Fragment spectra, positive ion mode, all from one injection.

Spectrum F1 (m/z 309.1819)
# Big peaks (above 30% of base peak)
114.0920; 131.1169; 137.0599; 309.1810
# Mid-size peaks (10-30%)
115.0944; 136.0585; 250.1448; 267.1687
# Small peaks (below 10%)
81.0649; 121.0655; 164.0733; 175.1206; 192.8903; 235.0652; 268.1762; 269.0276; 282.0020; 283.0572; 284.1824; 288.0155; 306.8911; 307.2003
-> Likely formula C16H24N2O4 ([M+H]+, ion C16H25N2O4+). Class: Phenols. It comes off at 138 s.
Structure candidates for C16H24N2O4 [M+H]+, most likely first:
- COc1cc(CCC(=O)NCCCCNC(C)=O)ccc1O (in silico): 12%
- none of these: 88%
Assigned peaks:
- 114.0920 = C6H12NO+
- 121.0655 = C8H9O+
- 131.1169 = C6H15N2O+
- 137.0599 = C8H9O2+
- 267.1687 = C14H23N2O3+ (C2H2O lost)
- 309.1810 = C16H25N2O4+ precursor

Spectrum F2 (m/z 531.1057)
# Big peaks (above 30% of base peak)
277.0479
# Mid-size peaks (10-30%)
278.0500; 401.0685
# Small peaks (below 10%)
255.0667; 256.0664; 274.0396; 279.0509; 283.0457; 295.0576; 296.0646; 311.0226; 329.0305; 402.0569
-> Composition C30H20NaO8+; not identified further. It comes off at 198 s.
Assigned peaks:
- 283.0457 = C12H11O8+

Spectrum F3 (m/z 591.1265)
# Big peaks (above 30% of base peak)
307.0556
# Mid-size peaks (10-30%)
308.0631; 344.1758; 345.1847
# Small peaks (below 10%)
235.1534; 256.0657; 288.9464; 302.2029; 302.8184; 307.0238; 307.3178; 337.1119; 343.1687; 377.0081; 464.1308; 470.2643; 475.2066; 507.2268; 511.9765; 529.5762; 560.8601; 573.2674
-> Composition C32H24NaO10+; not identified further. It comes off at 204 s.
Assigned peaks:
- 307.0556 = C16H12NaO5+

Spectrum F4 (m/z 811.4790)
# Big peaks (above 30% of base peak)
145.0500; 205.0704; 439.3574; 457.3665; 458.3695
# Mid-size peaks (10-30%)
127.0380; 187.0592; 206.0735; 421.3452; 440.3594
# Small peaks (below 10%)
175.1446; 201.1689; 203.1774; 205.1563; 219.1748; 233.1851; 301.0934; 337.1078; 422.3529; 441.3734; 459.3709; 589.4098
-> Likely formula C43H70O14 ([M+H]+, ion C43H71O14+). Class: Prenol lipids. It comes off at 281 s.
Assigned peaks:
- 127.0380 = C6H7O3+
- 145.0500 = C6H9O4+
- 187.0592 = C8H11O5+
- 205.0704 = C8H13O6+
- 219.1748 = C15H23O+
- 337.1078 = C20H17O5+
- 421.3452 = C30H45O+
- 439.3574 = C30H47O2+
- 441.3734 = C30H49O2+
- 457.3665 = C30H49O3+
- 589.4098 = C35H57O7+

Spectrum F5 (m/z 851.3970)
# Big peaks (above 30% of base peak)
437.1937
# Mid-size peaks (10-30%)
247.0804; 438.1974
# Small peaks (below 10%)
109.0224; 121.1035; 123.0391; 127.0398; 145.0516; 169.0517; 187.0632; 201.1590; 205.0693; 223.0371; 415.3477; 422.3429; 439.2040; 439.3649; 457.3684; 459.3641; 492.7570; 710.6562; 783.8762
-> Composition C48H60NaO12+; not identified further. It comes off at 302 s.
Assigned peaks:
- 247.0804 = C10H15O7+
- 457.3684 = C30H49O3+

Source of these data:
Organism: Homo sapiens
MS platform: impact
Sample metadata: material: feces; method: C18 reverse phase, ESI positive, Maxis Impact HD; clinical group: healthy; time: day 0; extract: ethanol-water (9:1)
Study: Malawi Legume Study
